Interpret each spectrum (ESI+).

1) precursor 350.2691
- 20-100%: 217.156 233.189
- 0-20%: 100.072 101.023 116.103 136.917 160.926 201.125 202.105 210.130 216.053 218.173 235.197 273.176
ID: The ion is C21H36NO3+. Elutes at 5.1 min.
Peak formulas, by exact mass: m/z 233.189 C16H25O+ | m/z 218.173 C11H24NO3+ | m/z 217.156 C15H21O+ | m/z 101.023 C4H5O3+

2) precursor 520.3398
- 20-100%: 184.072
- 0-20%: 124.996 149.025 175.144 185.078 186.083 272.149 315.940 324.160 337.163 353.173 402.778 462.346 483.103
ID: The ion is C26H51NO7P+. Class: Glycerophospholipids. Elutes at 6.5 min.
Peak formulas, by exact mass: m/z 353.173 C15H30O7P+

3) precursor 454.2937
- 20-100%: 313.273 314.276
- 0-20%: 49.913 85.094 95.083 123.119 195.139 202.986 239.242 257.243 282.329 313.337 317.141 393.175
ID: The ion is C21H45NO7P+. Class: Glycerophospholipids. Elutes at 6.6 min.
Peak formulas, by exact mass: m/z 313.273 C19H37O3+ | m/z 195.139 C12H19O2+

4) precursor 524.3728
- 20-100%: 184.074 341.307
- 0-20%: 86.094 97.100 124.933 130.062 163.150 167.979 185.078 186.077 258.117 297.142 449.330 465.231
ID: The ion is C26H55NO7P+. Class: Glycerophospholipids. Elutes at 7.3 min.
Peak formulas, by exact mass: m/z 97.100 C7H13+

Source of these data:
Study organism: Homo sapiens
Mass spectrometer: maXis
Preparation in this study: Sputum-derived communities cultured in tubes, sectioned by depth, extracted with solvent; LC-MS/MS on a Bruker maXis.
Treatment: tobramycin
Material: sputum culture section
Title: 3D WinCF Tubes
MassIVE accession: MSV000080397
